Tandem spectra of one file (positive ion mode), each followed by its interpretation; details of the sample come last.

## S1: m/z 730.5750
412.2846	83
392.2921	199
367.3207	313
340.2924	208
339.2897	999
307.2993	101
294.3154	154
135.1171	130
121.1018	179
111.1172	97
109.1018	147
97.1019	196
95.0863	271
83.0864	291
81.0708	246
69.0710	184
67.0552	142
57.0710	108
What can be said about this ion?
Composition C41H81NO7P+; not identified further. Class: Glycerophospholipids. Retention time: 9.4 min.
Annotated peaks: m/z 412.2846 C19H43NO6P+; m/z 392.2921 C20H43NO4P+; m/z 367.3207 C23H43O3+; m/z 339.2897 C21H39O3+; m/z 307.2993 C21H39O+; m/z 294.3154 C20H40N+; m/z 135.1171 C10H15+; m/z 121.1018 C9H13+; m/z 111.1172 C8H15+; m/z 109.1018 C8H13+; m/z 97.1019 C7H13+; m/z 95.0863 C7H11+; m/z 83.0864 C6H11+; m/z 81.0708 C6H9+; m/z 69.0710 C5H9+; m/z 67.0552 C5H7+; m/z 57.0710 C4H9+

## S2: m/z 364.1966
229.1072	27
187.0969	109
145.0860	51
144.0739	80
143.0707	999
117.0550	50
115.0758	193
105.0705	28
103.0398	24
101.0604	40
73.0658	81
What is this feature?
C16H30NO8+; most likely C16H26O8 as [M+NH4]+. No structure assigned. Retention time: 9.4 min.
Annotated peaks: m/z 187.0969 C9H15O4+ (C7H15NO4 lost); m/z 145.0860 C7H13O3+; m/z 117.0550 C5H9O3+; m/z 115.0758 C6H11O2+; m/z 101.0604 C5H9O2+; m/z 73.0658 C4H9O+

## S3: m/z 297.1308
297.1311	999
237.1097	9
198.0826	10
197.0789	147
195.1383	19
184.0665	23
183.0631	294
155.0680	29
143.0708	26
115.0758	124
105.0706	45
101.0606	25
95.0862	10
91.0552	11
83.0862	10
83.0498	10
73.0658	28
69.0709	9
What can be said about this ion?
C13H22NaO6+; most likely C13H22O6 as [M+Na]+. No structure assigned. Retention time: 9.4 min.
Annotated peaks: m/z 297.1311 C13H22NaO6+ (precursor); m/z 197.0789 C8H14NaO4+ (C5H8O2 lost); m/z 195.1383 C12H19O2+ (CH3NaO4 lost); m/z 183.0631 C7H12NaO4+ (C6H10O2 lost); m/z 155.0680 C6H12NaO3+ (C7H10O3 lost); m/z 115.0758 C6H11O2+ (C7H11NaO4 lost); m/z 105.0706 C8H9+ (C5H13NaO6 lost); m/z 101.0606 C5H9O2+ (C8H13NaO4 lost); m/z 73.0658 C4H9O+

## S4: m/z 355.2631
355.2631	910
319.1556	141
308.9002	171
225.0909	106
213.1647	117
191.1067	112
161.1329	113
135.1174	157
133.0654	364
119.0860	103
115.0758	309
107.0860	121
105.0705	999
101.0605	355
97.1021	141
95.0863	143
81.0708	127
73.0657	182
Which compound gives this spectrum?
Composition C24H35O2+; not identified further. Retention time: 9.4 min.
Annotated peaks: m/z 355.2631 C24H35O2+ (precursor); m/z 213.1647 C16H21+ (C8H14O2 lost); m/z 191.1067 C12H15O2+ (C12H20 lost); m/z 161.1329 C12H17+ (C12H18O2 lost); m/z 135.1174 C10H15+; m/z 133.0654 C9H9O+; m/z 119.0860 C9H11+; m/z 115.0758 C6H11O2+; m/z 107.0860 C8H11+; m/z 105.0705 C8H9+; m/z 101.0605 C5H9O2+; m/z 97.1021 C7H13+; m/z 95.0863 C7H11+; m/z 81.0708 C6H9+; m/z 73.0657 C4H9O+

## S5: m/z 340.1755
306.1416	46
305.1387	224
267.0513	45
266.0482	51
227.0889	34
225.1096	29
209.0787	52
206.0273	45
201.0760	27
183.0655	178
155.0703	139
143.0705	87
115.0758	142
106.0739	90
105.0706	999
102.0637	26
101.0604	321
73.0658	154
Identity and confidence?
C17H26NO6+; most likely C17H22O6 as [M+NH4]+. No structure assigned. Retention time: 9.4 min.
Annotated peaks: m/z 305.1387 C17H21O5+ (H2O + NH3 lost); m/z 183.0655 C9H11O4+ (C8H15NO2 lost); m/z 155.0703 C8H11O3+ (C9H15NO3 lost); m/z 115.0758 C6H11O2+; m/z 105.0706 C8H9+; m/z 101.0604 C5H9O2+; m/z 73.0658 C4H9O+

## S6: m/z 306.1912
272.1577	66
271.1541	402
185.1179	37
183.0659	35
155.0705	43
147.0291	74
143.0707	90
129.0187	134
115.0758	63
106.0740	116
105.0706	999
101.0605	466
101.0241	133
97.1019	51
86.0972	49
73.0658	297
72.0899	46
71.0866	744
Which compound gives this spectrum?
C14H28NO6+; most likely C14H24O6 as [M+NH4]+. No structure assigned. Retention time: 9.5 min.
Annotated peaks: m/z 271.1541 C14H23O5+ (H2O + NH3 lost); m/z 155.0705 C8H11O3+ (C6H17NO3 lost); m/z 147.0291 C5H7O5+ (C9H21NO lost); m/z 129.0187 C5H5O4+ (C9H23NO2 lost); m/z 115.0758 C6H11O2+ (C8H17NO4 lost); m/z 105.0706 C8H9+; m/z 101.0605 C5H9O2+; m/z 101.0241 C4H5O3+; m/z 97.1019 C7H13+; m/z 73.0658 C4H9O+; m/z 71.0866 C5H11+

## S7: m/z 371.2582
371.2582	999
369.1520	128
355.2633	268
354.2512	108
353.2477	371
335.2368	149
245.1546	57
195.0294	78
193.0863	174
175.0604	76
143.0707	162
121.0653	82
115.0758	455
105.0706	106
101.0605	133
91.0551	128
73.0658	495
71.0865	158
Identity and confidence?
Composition C24H35O3+; not identified further. Class: Steroids and steroid derivatives. May be an in-source fragment. Retention time: 9.5 min.
Annotated peaks: m/z 371.2582 C24H35O3+ (precursor); m/z 353.2477 C24H33O2+ (H2O lost); m/z 335.2368 C24H31O+ (2 H2O lost); m/z 245.1546 C16H21O2+ (C8H14O lost); m/z 193.0863 C11H13O3+ (C13H22 lost); m/z 121.0653 C8H9O+; m/z 115.0758 C6H11O2+; m/z 105.0706 C8H9+; m/z 101.0605 C5H9O2+; m/z 91.0551 C7H7+; m/z 73.0658 C4H9O+; m/z 71.0865 C5H11+

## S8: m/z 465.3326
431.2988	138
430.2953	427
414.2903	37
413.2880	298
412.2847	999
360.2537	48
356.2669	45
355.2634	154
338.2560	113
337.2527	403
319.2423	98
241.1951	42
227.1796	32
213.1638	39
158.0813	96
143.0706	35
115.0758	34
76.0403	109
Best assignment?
C26H45N2O5+; most likely C26H41NO5 as [M+NH4]+. No structure assigned. Class: Steroids and steroid derivatives. Retention time: 9.5 min.
Candidates for C26H41NO5 [M+NH4]+, with the chance of each: CC(CCC(=O)NCC(=O)O)C1CCC2C3CCC4CC(=O)CCC4(C)C3CC(O)C12C (in silico) 12%; other 88%
Annotated peaks: m/z 430.2953 C26H40NO4+ (H2O + NH3 lost); m/z 412.2847 C26H38NO3+ (2 H2O + NH3 lost); m/z 360.2537 C22H34NO3+ (C4H11NO2 lost); m/z 355.2634 C24H35O2+ (C2H10N2O3 lost); m/z 337.2527 C24H33O+ (C2H12N2O4 lost); m/z 319.2423 C24H31+ (C2H14N2O5 lost); m/z 241.1951 C18H25+; m/z 158.0813 C7H12NO3+; m/z 76.0403 C2H6NO2+

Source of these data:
Source: Fusarium fujikuroi
Acquired on: Q Exactive
Sample metadata: treatment: conditioned medium of R. solanacearum ΔrmyA mutant (no ralsolamycin); material: culture extract; medium: high-nitrogen ICI medium (60 mM NH4NO3)
Project: Fusarium
